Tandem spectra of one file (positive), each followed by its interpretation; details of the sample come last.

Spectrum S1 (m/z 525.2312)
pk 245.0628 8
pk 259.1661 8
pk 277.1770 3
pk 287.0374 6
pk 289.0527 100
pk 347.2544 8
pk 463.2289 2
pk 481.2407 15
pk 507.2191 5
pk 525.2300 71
Main product ions: 481.2407 C23H38NaO9+, 289.0527 C9H14NaO9+. Ion C24H38NaO11+, likely [M+Na]+ of C24H38O11; structure open. Estimated probability 0.95. RT = 312 s

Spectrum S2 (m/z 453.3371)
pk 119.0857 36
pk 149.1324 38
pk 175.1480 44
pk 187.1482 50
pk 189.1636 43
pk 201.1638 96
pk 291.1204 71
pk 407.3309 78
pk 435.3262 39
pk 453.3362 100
Main product ions: 407.3309 C29H43O+, 201.1638 C15H21+, 187.1482 C14H19+. Ion formula C30H45O3+; adduct and structure open. Class: Prenol lipids. Estimated probability 1.00. RT = 300 s

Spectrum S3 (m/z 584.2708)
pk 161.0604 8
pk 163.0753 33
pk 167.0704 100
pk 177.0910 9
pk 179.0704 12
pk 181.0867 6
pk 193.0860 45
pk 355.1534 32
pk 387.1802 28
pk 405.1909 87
Ion C28H42NO12+, likely [M+NH4]+ of C28H38O12; structure open. Estimated probability 0.99. RT = 306 s

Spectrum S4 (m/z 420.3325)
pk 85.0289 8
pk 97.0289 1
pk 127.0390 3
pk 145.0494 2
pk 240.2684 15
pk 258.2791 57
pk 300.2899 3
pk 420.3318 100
Fragment formulas: 258.2791 C16H36NO+, 240.2684 C16H34N+. Ion C22H46NO6+, likely [M+H]+ of C22H45NO6; structure open. Estimated probability 0.75. RT = 299 s.
Chance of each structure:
CCCCCCCCCCCCCCNCCOC1OC(CO)C(O)C(O)C1O as [M+H]+ (in silico), p=13%
CCCCCCCCCCCC[N+](C)(C)CCOC1OC(CO)C(O)C(O)C1O as [M]+, p=4%
none of these, p=83%

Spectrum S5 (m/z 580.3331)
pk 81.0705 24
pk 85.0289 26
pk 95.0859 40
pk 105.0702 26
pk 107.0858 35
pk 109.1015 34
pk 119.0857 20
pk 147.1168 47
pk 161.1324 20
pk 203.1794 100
Main product ions: 203.1794 C15H23+, 147.1168 C11H15+. Ion C27H50NO12+, likely [M+NH4]+ of C27H46O12; structure open. Class: Prenol lipids. Estimated probability 0.99. RT = 308 s

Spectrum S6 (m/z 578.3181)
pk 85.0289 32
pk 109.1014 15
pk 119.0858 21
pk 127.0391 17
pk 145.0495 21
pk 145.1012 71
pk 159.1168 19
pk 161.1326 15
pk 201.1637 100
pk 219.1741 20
Fragment formulas: 201.1637 C15H21+, 145.1012 C11H13+, 119.0858 C9H11+, 85.0289 C4H5O2+. Ion C27H48NO12+, likely [M+NH4]+ of C27H44O12; structure open. Class: Prenol lipids. Estimated probability 1.00. RT = 299 s

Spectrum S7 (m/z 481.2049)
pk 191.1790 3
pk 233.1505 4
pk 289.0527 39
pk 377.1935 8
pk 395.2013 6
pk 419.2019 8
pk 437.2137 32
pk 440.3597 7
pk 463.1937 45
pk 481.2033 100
Assigned ions: 463.1937 C22H32NaO9+, 437.2137 C21H34NaO8+, 289.0527 C9H14NaO9+. Ion C22H34NaO10+, likely [M+Na]+ of C22H34O10; structure open. Estimated probability 0.98. RT = 314 s.
Chance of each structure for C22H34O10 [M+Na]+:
CC1=CC(O)CC(C)(C)C1C=CC(C)OC1OC(COC(=O)CC(=O)O)C(O)C(O)C1O (in silico), p=10%
CC1=C(C=CC(C)O)C(C)(C)CC(OC2OC(COC(=O)CC(=O)O)C(O)C(O)C2O)C1 (in silico), p=4%
none of these, p=86%

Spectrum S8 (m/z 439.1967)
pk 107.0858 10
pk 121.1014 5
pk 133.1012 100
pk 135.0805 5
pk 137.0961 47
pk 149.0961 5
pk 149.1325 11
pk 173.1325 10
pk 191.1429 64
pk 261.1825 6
Fragments: 191.1429 C13H19O+, 173.1325 C13H17+, 149.1325 C11H17+, 137.0961 C9H13O+, 133.1012 C10H13+, 107.0858 C8H11+. Ion formula C22H31O9+; adduct and structure open. Estimated probability 0.94. RT = 302 s

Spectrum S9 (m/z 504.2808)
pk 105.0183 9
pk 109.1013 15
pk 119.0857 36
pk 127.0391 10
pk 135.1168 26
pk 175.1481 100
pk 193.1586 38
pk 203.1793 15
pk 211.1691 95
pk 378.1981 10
Assigned ions: 211.1691 C13H23O2+, 193.1586 C13H21O+, 175.1481 C13H19+. Ion C24H42NO10+, likely [M+NH4]+ of C24H38O10; structure open. Estimated probability 0.99. RT = 313 s

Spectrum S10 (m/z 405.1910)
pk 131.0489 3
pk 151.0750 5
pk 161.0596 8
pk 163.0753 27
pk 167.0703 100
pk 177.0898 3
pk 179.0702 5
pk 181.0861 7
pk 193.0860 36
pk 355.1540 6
Fragments: 193.0860 C11H13O3+, 167.0703 C9H11O3+, 163.0753 C10H11O2+, 161.0596 C10H9O2+. Ion formula C22H29O7+; adduct and structure open. Estimated probability 1.00. RT = 307 s

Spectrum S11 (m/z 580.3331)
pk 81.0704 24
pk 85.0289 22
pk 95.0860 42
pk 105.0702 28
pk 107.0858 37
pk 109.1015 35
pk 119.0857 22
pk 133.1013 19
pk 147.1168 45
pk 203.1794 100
Assigned ions: 203.1794 C15H23+, 147.1168 C11H15+, 109.1015 C8H13+, 107.0858 C8H11+, 105.0702 C8H9+, 95.0860 C7H11+. Ion C27H50NO12+, likely [M+NH4]+ of C27H46O12; structure open. Class: Prenol lipids. Estimated probability 0.99. RT = 307 s

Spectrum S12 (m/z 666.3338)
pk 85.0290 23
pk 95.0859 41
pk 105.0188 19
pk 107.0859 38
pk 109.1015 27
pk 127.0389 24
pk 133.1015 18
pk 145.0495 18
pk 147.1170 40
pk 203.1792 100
Main product ions: 203.1792 C15H23+, 147.1170 C11H15+, 127.0389 C6H7O3+, 109.1015 C8H13+, 107.0859 C8H11+, 95.0859 C7H11+. Ion C30H52NO15+, likely [M+NH4]+ of C30H48O15; structure open. Estimated probability 0.98. RT = 318 s

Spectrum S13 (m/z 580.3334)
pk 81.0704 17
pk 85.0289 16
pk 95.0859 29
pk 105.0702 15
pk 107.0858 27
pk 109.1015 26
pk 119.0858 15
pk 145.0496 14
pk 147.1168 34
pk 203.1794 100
Assigned ions: 203.1794 C15H23+, 147.1168 C11H15+, 95.0859 C7H11+. Ion C27H50NO12+, likely [M+NH4]+ of C27H46O12; structure open. Class: Prenol lipids. Estimated probability 0.99. RT = 303 s

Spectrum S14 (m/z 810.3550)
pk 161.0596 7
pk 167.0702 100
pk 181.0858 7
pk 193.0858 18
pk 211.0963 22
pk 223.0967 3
Assigned ions: 211.0963 C11H15O4+, 193.0858 C11H13O3+, 167.0702 C9H11O3+, 161.0596 C10H9O2+. Ion C39H56NO17+, likely [M+NH4]+ of C39H52O17; structure open. Class: Lignan glycosides. Estimated probability 0.97. RT = 315 s

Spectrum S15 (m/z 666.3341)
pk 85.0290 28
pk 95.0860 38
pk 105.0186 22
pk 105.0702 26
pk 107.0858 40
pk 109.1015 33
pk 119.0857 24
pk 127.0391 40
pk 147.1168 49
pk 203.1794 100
Assigned ions: 203.1794 C15H23+, 147.1168 C11H15+, 127.0391 C6H7O3+, 109.1015 C8H13+, 107.0858 C8H11+, 95.0860 C7H11+. Ion C30H52NO15+, likely [M+NH4]+ of C30H48O15; structure open. Estimated probability 0.99. RT = 320 s

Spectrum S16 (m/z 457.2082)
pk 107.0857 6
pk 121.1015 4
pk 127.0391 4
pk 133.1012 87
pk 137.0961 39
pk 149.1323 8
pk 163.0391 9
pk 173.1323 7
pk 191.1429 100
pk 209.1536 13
Fragment formulas: 209.1536 C13H21O2+, 191.1429 C13H19O+, 137.0961 C9H13O+, 133.1012 C10H13+. Ion C22H33O10+, likely [M+H]+ of C22H32O10; structure open. Class: Fatty Acyls. Estimated probability 0.97. RT = 307 s.
Chance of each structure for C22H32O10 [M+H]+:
CC1=CC(=O)CC(C)(C)C1C=CC(C)OC1OC(COC(=O)CC(=O)O)C(O)C(O)C1O (in silico), p=19%
none of these, p=81%

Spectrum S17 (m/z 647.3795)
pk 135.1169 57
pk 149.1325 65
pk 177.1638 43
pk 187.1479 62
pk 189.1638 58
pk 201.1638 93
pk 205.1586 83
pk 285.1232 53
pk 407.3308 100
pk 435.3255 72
Fragments: 407.3308 C29H43O+, 205.1586 C14H21O+, 201.1638 C15H21+. Ion formula C36H55O10+; adduct and structure open. Estimated probability 0.99. RT = 315 s

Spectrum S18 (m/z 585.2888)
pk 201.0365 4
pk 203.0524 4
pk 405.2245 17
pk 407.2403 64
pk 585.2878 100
Assigned ions: 407.2403 C21H36NaO6+, 405.2245 C21H34NaO6+, 203.0524 C6H12NaO6+, 201.0365 C6H10NaO6+. Ion C27H46NaO12+, likely [M+Na]+ of C27H46O12; structure open. Class: Prenol lipids. Estimated probability 0.99. RT = 303 s

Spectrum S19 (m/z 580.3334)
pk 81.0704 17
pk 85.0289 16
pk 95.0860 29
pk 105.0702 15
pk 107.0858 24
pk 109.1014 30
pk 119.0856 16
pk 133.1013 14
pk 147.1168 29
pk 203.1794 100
Fragment formulas: 203.1794 C15H23+, 109.1014 C8H13+. Ion C27H50NO12+, likely [M+NH4]+ of C27H46O12; structure open. Class: Prenol lipids. Estimated probability 0.99. RT = 304 s

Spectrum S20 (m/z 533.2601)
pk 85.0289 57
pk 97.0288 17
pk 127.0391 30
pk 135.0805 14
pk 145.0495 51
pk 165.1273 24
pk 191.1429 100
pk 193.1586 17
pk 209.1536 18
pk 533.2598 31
Main product ions: 191.1429 C13H19O+, 145.0495 C6H9O4+, 127.0391 C6H7O3+, 85.0289 C4H5O2+. Ion formula C25H41O12+; adduct and structure open. Estimated probability 0.98. RT = 320 s

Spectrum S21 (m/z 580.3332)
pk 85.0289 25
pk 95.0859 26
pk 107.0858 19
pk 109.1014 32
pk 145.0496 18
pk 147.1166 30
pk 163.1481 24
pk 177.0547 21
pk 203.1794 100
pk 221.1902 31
Peaks explained: 221.1902 C15H25O+, 203.1794 C15H23+, 109.1014 C8H13+. Ion C27H50NO12+, likely [M+NH4]+ of C27H46O12; structure open. Estimated probability 0.97. RT = 310 s

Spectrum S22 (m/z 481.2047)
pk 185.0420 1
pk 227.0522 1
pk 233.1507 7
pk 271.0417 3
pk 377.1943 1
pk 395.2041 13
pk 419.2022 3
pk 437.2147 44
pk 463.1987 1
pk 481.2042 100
Fragments: 437.2147 C21H34NaO8+, 395.2041 C19H32NaO7+. Ion C22H34NaO10+, likely [M+Na]+ of C22H34O10; structure open. Estimated probability 0.97. RT = 308 s.
Chance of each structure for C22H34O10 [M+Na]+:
CC1=CC(=O)CC(C)(C)C1CCC(C)OC1OC(COC(=O)CC(=O)O)C(O)C(O)C1O, p=35%
none of these, p=65%

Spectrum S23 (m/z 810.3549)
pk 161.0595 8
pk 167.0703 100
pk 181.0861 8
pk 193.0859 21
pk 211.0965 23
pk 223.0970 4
Fragments: 211.0965 C11H15O4+, 167.0703 C9H11O3+. Ion C39H56NO17+, likely [M+NH4]+ of C39H52O17; structure open. Class: Lignan glycosides. Estimated probability 0.97. RT = 316 s

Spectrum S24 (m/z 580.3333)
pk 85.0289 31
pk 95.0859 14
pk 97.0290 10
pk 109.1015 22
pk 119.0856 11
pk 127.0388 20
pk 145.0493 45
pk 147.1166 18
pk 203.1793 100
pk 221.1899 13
Main product ions: 203.1793 C15H23+, 145.0493 C6H9O4+, 109.1015 C8H13+, 85.0289 C4H5O2+. Ion C27H50NO12+, likely [M+NH4]+ of C27H46O12; structure open. Estimated probability 0.99. RT = 316 s

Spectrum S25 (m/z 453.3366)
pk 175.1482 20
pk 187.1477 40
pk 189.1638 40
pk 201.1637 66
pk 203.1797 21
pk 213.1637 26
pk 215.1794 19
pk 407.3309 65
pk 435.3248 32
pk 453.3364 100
Main product ions: 407.3309 C29H43O+, 201.1637 C15H21+, 187.1477 C14H19+. Ion formula C30H45O3+; adduct and structure open. Class: Prenol lipids. Estimated probability 1.00. RT = 311 s

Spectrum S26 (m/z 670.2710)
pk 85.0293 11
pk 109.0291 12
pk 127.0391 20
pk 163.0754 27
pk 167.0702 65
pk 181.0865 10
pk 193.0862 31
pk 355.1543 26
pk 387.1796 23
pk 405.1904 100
Fragment formulas: 405.1904 C22H29O7+, 167.0702 C9H11O3+. Ion C31H44NO15+, likely [M+NH4]+ of C31H40O15; structure open. Estimated probability 0.97. RT = 318 s

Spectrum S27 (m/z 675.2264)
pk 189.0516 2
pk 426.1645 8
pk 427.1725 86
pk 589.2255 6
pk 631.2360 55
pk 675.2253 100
Fragments: 631.2360 C30H40NaO13+, 427.1725 C22H28NaO7+. Ion C31H40NaO15+, likely [M+Na]+ of C31H40O15; structure open. Class: Lignan glycosides. Estimated probability 0.98. RT = 317 s

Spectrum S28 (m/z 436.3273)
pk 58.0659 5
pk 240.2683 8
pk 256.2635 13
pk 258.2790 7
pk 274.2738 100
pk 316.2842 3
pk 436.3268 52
Ion formula C22H46NO7+; adduct and structure open. Class: Fatty Acyls. Estimated probability 0.97. RT = 306 s

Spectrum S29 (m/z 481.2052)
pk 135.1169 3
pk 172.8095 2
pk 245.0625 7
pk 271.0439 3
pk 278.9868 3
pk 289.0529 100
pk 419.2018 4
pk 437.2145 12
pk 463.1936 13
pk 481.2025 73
Main product ions: 463.1936 C22H32NaO9+, 437.2145 C21H34NaO8+, 289.0529 C9H14NaO9+. Ion C22H34NaO10+, likely [M+Na]+ of C22H34O10; structure open. Estimated probability 0.98. RT = 298 s.
Chance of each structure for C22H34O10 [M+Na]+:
CC1=CC(O)CC(C)(C)C1C=CC(C)OC1OC(COC(=O)CC(=O)O)C(O)C(O)C1O (in silico), p=10%
CC1=C(C=CC(C)O)C(C)(C)CC(OC2OC(COC(=O)CC(=O)O)C(O)C(O)C2O)C1 (in silico), p=4%
none of these, p=86%

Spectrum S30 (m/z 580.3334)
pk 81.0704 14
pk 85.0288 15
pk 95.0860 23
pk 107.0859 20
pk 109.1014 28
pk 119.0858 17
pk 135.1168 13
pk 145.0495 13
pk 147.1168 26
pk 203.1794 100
Assigned ions: 203.1794 C15H23+, 147.1168 C11H15+, 119.0858 C9H11+, 109.1014 C8H13+, 107.0859 C8H11+, 95.0860 C7H11+. Ion C27H50NO12+, likely [M+NH4]+ of C27H46O12; structure open. Class: Prenol lipids. Estimated probability 0.99. RT = 306 s

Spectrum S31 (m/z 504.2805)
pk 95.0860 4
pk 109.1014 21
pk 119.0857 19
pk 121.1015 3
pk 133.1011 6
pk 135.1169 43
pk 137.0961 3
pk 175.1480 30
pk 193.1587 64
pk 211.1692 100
Assigned ions: 211.1692 C13H23O2+, 193.1587 C13H21O+, 175.1480 C13H19+, 135.1169 C10H15+. Ion C24H42NO10+, likely [M+NH4]+ of C24H38O10; structure open. Class: Fatty Acyls. Estimated probability 0.98. RT = 308 s

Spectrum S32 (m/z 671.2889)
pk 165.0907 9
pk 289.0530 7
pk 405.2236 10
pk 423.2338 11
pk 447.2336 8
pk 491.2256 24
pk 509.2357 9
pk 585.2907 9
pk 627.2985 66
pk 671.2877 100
Assigned ions: 627.2985 C29H48NaO13+, 491.2256 C24H36NaO9+. Ion C30H48NaO15+, likely [M+Na]+ of C30H48O15; structure open. Estimated probability 0.91. RT = 321 s

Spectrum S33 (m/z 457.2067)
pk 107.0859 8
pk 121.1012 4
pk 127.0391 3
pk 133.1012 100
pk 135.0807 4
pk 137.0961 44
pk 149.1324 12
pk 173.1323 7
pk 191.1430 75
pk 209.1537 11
Fragments: 191.1430 C13H19O+, 133.1012 C10H13+. Ion formula C22H33O10+; adduct and structure open. Class: Fatty Acyls. Estimated probability 1.00. RT = 302 s

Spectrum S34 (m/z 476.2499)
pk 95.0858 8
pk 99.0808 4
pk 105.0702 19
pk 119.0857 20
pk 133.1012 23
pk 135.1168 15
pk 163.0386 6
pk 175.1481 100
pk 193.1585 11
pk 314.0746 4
Fragment formulas: 193.1585 C13H21O+, 175.1481 C13H19+, 135.1168 C10H15+, 133.1012 C10H13+, 119.0857 C9H11+, 105.0702 C8H9+. Ion C22H38NO10+, likely [M+NH4]+ of C22H34O10; structure open. Estimated probability 0.94. RT = 298 s.
Chance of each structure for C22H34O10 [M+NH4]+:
CC1=CC(=O)CC(C)(C)C1CCC(C)OC1OC(COC(=O)CC(=O)O)C(O)C(O)C1O, p=26%
none of these, p=74%

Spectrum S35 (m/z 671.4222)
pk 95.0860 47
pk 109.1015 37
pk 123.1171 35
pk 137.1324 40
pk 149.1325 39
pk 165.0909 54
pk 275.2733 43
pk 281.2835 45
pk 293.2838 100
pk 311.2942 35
Fragments: 293.2838 C20H37O+, 281.2835 C19H37O+, 165.0909 C10H13O2+, 95.0860 C7H11+. Ion C32H63O14+, likely [M+H]+ of C32H62O14; structure open. Estimated probability 0.95. RT = 319 s

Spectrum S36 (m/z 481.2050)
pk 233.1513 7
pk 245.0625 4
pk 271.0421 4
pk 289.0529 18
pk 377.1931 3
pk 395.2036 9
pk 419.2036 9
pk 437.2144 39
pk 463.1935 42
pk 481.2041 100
Fragments: 463.1935 C22H32NaO9+, 437.2144 C21H34NaO8+. Ion C22H34NaO10+, likely [M+Na]+ of C22H34O10; structure open. Estimated probability 0.98. RT = 312 s.
Chance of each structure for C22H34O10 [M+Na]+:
CC1=CC(O)CC(C)(C)C1C=CC(C)OC1OC(COC(=O)CC(=O)O)C(O)C(O)C1O (in silico), p=10%
CC1=C(C=CC(C)O)C(C)(C)CC(OC2OC(COC(=O)CC(=O)O)C(O)C(O)C2O)C1 (in silico), p=4%
none of these, p=86%

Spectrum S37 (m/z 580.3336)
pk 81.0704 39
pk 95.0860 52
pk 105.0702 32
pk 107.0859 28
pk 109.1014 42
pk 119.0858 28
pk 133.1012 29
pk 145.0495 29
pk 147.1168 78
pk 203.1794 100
Fragment formulas: 203.1794 C15H23+, 147.1168 C11H15+, 95.0860 C7H11+. Ion C27H50NO12+, likely [M+NH4]+ of C27H46O12; structure open. Class: Prenol lipids. Estimated probability 0.99. RT = 320 s

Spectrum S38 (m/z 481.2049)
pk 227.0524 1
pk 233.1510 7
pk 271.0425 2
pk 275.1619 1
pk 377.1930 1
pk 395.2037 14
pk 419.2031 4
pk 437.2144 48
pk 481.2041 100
Main product ions: 437.2144 C21H34NaO8+, 419.2031 C21H32NaO7+, 395.2037 C19H32NaO7+, 271.0425 C9H12NaO8+, 233.1510 C13H22NaO2+. Ion C22H34NaO10+, likely [M+Na]+ of C22H34O10; structure open. Estimated probability 0.97. RT = 307 s.
Chance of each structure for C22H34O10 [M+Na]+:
CC1=CC(=O)CC(C)(C)C1CCC(C)OC1OC(COC(=O)CC(=O)O)C(O)C(O)C1O, p=35%
none of these, p=65%

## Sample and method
Species: Nematanthus
Instrument: Orbitrap Fusion
Study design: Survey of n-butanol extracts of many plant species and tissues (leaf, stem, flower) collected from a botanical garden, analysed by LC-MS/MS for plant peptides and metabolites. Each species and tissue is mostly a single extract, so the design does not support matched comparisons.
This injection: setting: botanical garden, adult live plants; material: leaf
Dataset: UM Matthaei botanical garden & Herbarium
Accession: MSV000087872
